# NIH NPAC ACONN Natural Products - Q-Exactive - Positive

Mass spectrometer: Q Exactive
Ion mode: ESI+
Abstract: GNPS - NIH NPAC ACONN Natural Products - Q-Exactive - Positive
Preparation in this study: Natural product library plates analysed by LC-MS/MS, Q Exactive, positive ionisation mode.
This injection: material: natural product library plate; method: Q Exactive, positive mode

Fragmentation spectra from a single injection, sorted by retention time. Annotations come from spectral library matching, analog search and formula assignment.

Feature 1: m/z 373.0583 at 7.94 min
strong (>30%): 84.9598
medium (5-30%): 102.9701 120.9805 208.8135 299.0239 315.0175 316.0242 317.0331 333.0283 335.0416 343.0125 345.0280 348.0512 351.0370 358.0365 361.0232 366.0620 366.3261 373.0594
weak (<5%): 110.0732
No annotation.

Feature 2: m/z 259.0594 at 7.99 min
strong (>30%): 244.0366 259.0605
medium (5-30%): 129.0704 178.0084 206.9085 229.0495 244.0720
Not annotated.

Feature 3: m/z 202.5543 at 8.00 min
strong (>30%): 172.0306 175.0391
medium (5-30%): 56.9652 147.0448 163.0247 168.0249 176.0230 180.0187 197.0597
Not annotated.

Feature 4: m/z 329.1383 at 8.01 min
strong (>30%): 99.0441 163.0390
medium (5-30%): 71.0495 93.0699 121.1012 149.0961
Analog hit: 7-[(E)-3-methyl-4-(4-methyl-5-oxo-2H-furan-2-yl)but-2-enoxy]chromen-2-one | CC(=CCOc1ccc2ccc(=O)oc2c1)CC1C=C(C)C(=O)O1 | [M+H]+ | delta +2.0157 | +H2. (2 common, 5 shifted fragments) Ion C19H21O5+, neutral C19H20O5. Likely change: two more hydrogens (a reduced form). The link is tentative.
Fragment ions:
- 163.0390 C9H7O3+ (loss of C10H14O2)
- 149.0961 C10H13O+ (loss of C9H8O4)
- 121.1012 C9H13+
- 99.0441 C5H7O2+
- 93.0699 C7H9+
- 71.0495 C4H7O+

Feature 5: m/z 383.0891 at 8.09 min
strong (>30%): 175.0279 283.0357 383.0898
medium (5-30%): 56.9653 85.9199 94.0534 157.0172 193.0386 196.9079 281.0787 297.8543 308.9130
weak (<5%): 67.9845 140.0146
Unknown.

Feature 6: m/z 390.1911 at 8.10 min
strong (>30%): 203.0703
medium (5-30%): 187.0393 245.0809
The ion is C21H28NO6+. Class: Coumarins and derivatives.
Fragment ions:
- 245.0809 C14H13O4+ (loss of C7H15NO2)
- 203.0703 C12H11O3+ (loss of C9H17NO3)
- 187.0393 C11H7O3+

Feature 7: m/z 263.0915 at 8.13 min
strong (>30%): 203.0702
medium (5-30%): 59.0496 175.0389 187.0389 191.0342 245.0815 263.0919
Likely formula C14H14O5 ([M+H]+, ion C14H15O5+). Class: Coumarins and derivatives.
Candidates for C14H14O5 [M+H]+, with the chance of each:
- Khellactone, CC1(C)Oc2ccc3ccc(=O)oc3c2C(O)C1O: 0.30
- CC1(C)Oc2c(ccc3ccc(=O)oc23)C(O)C1O: 0.13
- CC1(C)Oc2cc3oc(=O)ccc3cc2C(O)C1O: 0.06
- CC1(C)Oc2ccc3c(=O)ccoc3c2C(O)C1O: 0.05
- not listed: 0.46
Fragment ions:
- 263.0919 C14H15O5+ (precursor)
- 245.0815 C14H13O4+ (loss of H2O)
- 203.0702 C12H11O3+ (loss of C2H4O2)
- 191.0342 C10H7O4+ (loss of C4H8O)
- 187.0389 C11H7O3+ (loss of C3H8O2)
- 175.0389 C10H7O3+ (loss of C4H8O2)
- 59.0496 C3H7O+

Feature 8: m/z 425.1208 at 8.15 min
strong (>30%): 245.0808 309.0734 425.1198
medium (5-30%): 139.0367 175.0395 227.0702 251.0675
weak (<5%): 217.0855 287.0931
Likely formula C21H22O8 ([M+Na]+, ion C21H22NaO8+).
Candidates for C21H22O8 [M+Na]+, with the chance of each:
- CC(=O)OC1C(OC(=O)C2(C)OC2C)c2c(ccc3ccc(=O)oc23)OC1(C)C: 0.45
- 3'-Epoxyangeloyloxy-4'-acetoxy-3',4'-dihydroseselin, CC(=O)OC1c2c(ccc3ccc(=O)oc23)OC(C)(C)C1OC(=O)C1(C)OC1C: 0.04
- not listed: 0.51
Fragment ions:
- 425.1198 C21H22NaO8+ (precursor)
- 309.0734 C16H14NaO5+ (loss of C5H8O3)
- 251.0675 C14H12NaO3+ (loss of C7H10O5)
- 245.0808 C14H13O4+ (loss of C7H9NaO4)
- 227.0702 C14H11O3+ (loss of C7H11NaO5)
- 217.0855 C13H13O3+
- 175.0395 C10H7O3+
- 139.0367 C5H8NaO3+

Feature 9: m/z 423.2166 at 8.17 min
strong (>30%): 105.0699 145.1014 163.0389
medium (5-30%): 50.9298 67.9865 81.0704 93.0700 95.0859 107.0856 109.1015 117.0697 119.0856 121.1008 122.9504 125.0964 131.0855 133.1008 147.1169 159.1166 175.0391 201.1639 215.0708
The ion is C26H31O5+.
Fragment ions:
- 215.0708 C13H11O3+
- 201.1639 C15H21+
- 175.0391 C10H7O3+
- 163.0389 C9H7O3+
- 159.1166 C12H15+
- 147.1169 C11H15+
- 145.1014 C11H13+
- 133.1008 C10H13+
- 131.0855 C10H11+
- 125.0964 C8H13O+
- 121.1008 C9H13+
- 119.0856 C9H11+
- 117.0697 C9H9+
- 109.1015 C8H13+
- 107.0856 C8H11+
- 105.0699 C8H9+
- 95.0859 C7H11+
- 93.0700 C7H9+
- 81.0704 C6H9+

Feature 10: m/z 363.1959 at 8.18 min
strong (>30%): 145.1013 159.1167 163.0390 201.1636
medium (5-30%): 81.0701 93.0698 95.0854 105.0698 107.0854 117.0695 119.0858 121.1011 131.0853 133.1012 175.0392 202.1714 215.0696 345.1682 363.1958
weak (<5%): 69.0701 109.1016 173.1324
The ion is C24H27O3+.
Fragment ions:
- 363.1958 C24H27O3+ (precursor)
- 215.0696 C13H11O3+ (loss of C11H16)
- 201.1636 C15H21+ (loss of C9H6O3)
- 175.0392 C10H7O3+ (loss of C14H20)
- 173.1324 C13H17+ (loss of C11H10O3)
- 163.0390 C9H7O3+
- 159.1167 C12H15+
- 145.1013 C11H13+
- 133.1012 C10H13+
- 131.0853 C10H11+
- 121.1011 C9H13+
- 119.0858 C9H11+
- 117.0695 C9H9+
- 109.1016 C8H13+
- 107.0854 C8H11+
- 105.0698 C8H9+
- 95.0854 C7H11+
- 93.0698 C7H9+
- 81.0701 C6H9+
- 69.0701 C5H9+

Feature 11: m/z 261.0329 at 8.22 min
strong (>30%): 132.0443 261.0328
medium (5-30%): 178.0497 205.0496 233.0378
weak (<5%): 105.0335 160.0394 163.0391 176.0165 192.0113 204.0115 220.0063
The ion is C12H9N2O3S+.
Fragment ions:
- 261.0328 C12H9N2O3S+ (precursor)
- 233.0378 C11H9N2O2S+ (loss of CO)
- 220.0063 C10H6NO3S+ (loss of C2H3N)
- 204.0115 C10H6NO2S+ (loss of C2H3NO)
- 192.0113 C9H6NO2S+ (loss of C3H3NO)
- 176.0165 C9H6NOS+ (loss of C3H3NO2)
- 163.0391 C9H7O3+ (loss of C3H2N2S)
- 160.0394 C9H6NO2+ (loss of C3H3NOS)
- 132.0443 C8H6NO+ (loss of C4H3NO2S)
- 105.0335 C7H5O+ (loss of C5H4N2O2S)

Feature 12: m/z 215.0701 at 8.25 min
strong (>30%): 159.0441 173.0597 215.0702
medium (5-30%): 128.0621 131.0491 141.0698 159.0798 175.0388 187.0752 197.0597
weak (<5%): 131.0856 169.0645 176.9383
The ion is C13H11O3+.
Fragment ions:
- 215.0702 C13H11O3+ (precursor)
- 197.0597 C13H9O2+ (loss of H2O)
- 187.0752 C12H11O2+ (loss of CO)
- 175.0388 C10H7O3+ (loss of C3H4)
- 173.0597 C11H9O2+ (loss of C2H2O)
- 169.0645 C12H9O+ (loss of CH2O2)
- 159.0798 C11H11O+ (loss of C2O2)
- 159.0441 C10H7O2+ (loss of C3H4O)
- 141.0698 C11H9+ (loss of C2H2O3)
- 131.0856 C10H11+ (loss of C3O3)
- 131.0491 C9H7O+ (loss of C4H4O2)

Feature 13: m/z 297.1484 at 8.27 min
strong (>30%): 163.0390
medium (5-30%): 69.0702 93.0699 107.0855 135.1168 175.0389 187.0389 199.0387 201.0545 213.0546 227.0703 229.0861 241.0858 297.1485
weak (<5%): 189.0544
The ion is C19H21O3+. Class: Prenol lipids.
Candidates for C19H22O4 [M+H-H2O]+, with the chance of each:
- Anisocoumarin h, CC(C)=CC(O)CC(C)=CCOc1ccc2ccc(=O)oc2c1: 0.19
- 7-(4-hydroxy-3,7-dimethylocta-2,6-dienoxy)chromen-2-one, CC(C)=CCC(O)C(C)=CCOc1ccc2ccc(=O)oc2c1: 0.19
- CC(C)=CCCC(=CCOc1ccc2ccc(=O)oc2c1)CO (in silico): 0.09
- C=C(C)C(O)CCC(C)=CCOc1ccc2ccc(=O)oc2c1: 0.04
- CC(=CCOc1ccc2ccc(=O)oc2c1)CC=CC(C)(C)O: 0.04
- not listed: 0.45
Fragment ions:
- 297.1485 C19H21O3+ (precursor)
- 241.0858 C15H13O3+ (loss of C4H8)
- 229.0861 C14H13O3+ (loss of C5H8)
- 227.0703 C14H11O3+ (loss of C5H10)
- 213.0546 C13H9O3+ (loss of C6H12)
- 201.0545 C12H9O3+ (loss of C7H12)
- 199.0387 C12H7O3+ (loss of C7H14)
- 189.0544 C11H9O3+ (loss of C8H12)
- 187.0389 C11H7O3+ (loss of C8H14)
- 175.0389 C10H7O3+ (loss of C9H14)
- 163.0390 C9H7O3+ (loss of C10H14)
- 135.1168 C10H15+ (loss of C9H6O3)
- 107.0855 C8H11+ (loss of C11H10O3)
- 93.0699 C7H9+
- 69.0702 C5H9+

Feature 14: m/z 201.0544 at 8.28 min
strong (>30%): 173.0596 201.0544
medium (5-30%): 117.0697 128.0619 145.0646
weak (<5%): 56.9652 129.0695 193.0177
The ion is C12H9O3+.
Fragment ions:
- 201.0544 C12H9O3+ (precursor)
- 173.0596 C11H9O2+ (loss of CO)
- 145.0646 C10H9O+ (loss of C2O2)
- 129.0695 C10H9+ (loss of C2O3)
- 128.0619 C10H8+•
- 117.0697 C9H9+ (loss of C3O3)

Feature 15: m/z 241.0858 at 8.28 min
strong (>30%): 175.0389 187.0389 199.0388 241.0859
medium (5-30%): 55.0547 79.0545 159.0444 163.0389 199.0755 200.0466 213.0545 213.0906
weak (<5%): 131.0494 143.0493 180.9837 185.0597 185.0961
The ion is C15H13O3+.
Fragment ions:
- 241.0859 C15H13O3+ (precursor)
- 213.0906 C14H13O2+ (loss of CO)
- 213.0545 C13H9O3+ (loss of C2H4)
- 199.0755 C13H11O2+ (loss of C2H2O)
- 199.0388 C12H7O3+ (loss of C3H6)
- 187.0389 C11H7O3+ (loss of C4H6)
- 185.0961 C13H13O+ (loss of C2O2)
- 185.0597 C12H9O2+ (loss of C3H4O)
- 175.0389 C10H7O3+ (loss of C5H6)
- 163.0389 C9H7O3+ (loss of C6H6)
- 159.0444 C10H7O2+ (loss of C5H6O)
- 143.0493 C10H7O+ (loss of C5H6O2)
- 131.0494 C9H7O+ (loss of C6H6O2)
- 79.0545 C6H7+ (loss of C9H6O3)
- 55.0547 C4H7+ (loss of C11H6O3)

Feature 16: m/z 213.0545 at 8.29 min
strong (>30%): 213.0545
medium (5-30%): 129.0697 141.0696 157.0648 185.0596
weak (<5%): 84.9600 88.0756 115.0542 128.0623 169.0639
The ion is C13H9O3+. Possibly an in-source product of 15.
Fragment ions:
- 213.0545 C13H9O3+ (precursor)
- 185.0596 C12H9O2+ (loss of CO)
- 169.0639 C12H9O+ (loss of CO2)
- 157.0648 C11H9O+ (loss of C2O2)
- 141.0696 C11H9+ (loss of C2O3)
- 129.0697 C10H9+ (loss of C3O3)
- 115.0542 C9H7+ (loss of C4H2O3)

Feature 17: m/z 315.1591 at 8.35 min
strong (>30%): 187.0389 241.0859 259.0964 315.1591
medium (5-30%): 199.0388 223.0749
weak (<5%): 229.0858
[M+H]+, C19H22O4, C1c2cc3ccc(=O)oc3c(CC=C(C)C)c2OC1C(C)(C)O, 2-(2-hydroxypropan-2-yl)-9-(3-methylbut-2-enyl)-2,3-dihydrofuro[3,2-g]chromen-7-one [level 2].
Fragment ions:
- 315.1591 C19H23O4+ (precursor)
- 259.0964 C15H15O4+ (*Cc1c2c(cc3ccc(=O)oc13)CC(C(C)(C)O)O2)
- 241.0859 C15H13O3+ (loss of C4H10O)
- 229.0858 C14H13O3+ (loss of C5H10O)
- 187.0389 C11H7O3+ (loss of C8H16O)

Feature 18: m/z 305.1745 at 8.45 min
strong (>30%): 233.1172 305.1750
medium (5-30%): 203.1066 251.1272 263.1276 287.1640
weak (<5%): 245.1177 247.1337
The ion is C18H25O4+.
Fragment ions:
- 305.1750 C18H25O4+ (precursor)
- 287.1640 C18H23O3+ (loss of H2O)
- 263.1276 C15H19O4+ (loss of C3H6)
- 251.1272 C14H19O4+ (loss of C4H6)
- 247.1337 C15H19O3+ (loss of C3H6O)
- 245.1177 C15H17O3+ (loss of C3H8O)
- 233.1172 C14H17O3+ (loss of C4H8O)
- 203.1066 C13H15O2+ (loss of C5H10O2)

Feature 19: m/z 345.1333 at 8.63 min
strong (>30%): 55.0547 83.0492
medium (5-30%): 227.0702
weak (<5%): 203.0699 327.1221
Lasepitin, C19H20O6, [M+H]+, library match (level 2). SMILES CC=C(C)C(=O)OC1c2c(ccc3ccc(=O)oc23)OC(C)(C)C1O Could also be Isolaserpitin (CC=C(C)C(=O)OC1C(O)c2c(ccc3ccc(=O)oc23)OC1(C)C).
Fragment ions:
- 227.0702 C14H11O3+ (loss of C5H10O3)
- 203.0699 C12H11O3+ (loss of C7H10O3)
- 83.0492 C5H7O+
- 55.0547 C4H7+

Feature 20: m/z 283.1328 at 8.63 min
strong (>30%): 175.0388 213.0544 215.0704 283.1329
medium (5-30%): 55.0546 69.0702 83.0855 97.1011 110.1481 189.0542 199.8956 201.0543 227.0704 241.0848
The ion is C18H19O3+.
Fragment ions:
- 283.1329 C18H19O3+ (precursor)
- 227.0704 C14H11O3+ (loss of C4H8)
- 215.0704 C13H11O3+ (loss of C5H8)
- 213.0544 C13H9O3+ (loss of C5H10)
- 201.0543 C12H9O3+ (loss of C6H10)
- 189.0542 C11H9O3+ (loss of C7H10)
- 175.0388 C10H7O3+ (loss of C8H12)
- 97.1011 C7H13+ (loss of C11H6O3)
- 83.0855 C6H11+
- 69.0702 C5H9+
- 55.0546 C4H7+

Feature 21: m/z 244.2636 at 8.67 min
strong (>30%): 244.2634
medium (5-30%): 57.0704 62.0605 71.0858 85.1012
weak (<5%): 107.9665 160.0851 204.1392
The ion is C15H34NO+.
Fragment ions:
- 244.2634 C15H34NO+ (precursor)
- 85.1012 C6H13+ (loss of C9H21NO)
- 71.0858 C5H11+ (loss of C10H23NO)
- 62.0605 C2H8NO+ (loss of C13H26)
- 57.0704 C4H9+ (loss of C11H25NO)

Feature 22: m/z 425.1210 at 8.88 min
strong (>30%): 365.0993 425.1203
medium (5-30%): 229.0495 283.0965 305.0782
Likely formula C21H22O8 ([M+Na]+, ion C21H22NaO8+).
Candidates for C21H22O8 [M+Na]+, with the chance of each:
- COc1c2ccoc2cc2oc(=O)c(CC(OC(C)=O)C(C)(C)OC(C)=O)cc12: 0.45
- not listed: 0.55
Fragment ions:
- 425.1203 C21H22NaO8+ (precursor)
- 365.0993 C19H18NaO6+ (loss of C2H4O2)
- 305.0782 C17H14NaO4+ (loss of C4H8O4)
- 283.0965 C17H15O4+ (loss of C4H7NaO4)
- 229.0495 C13H9O4+ (loss of C8H13NaO4)
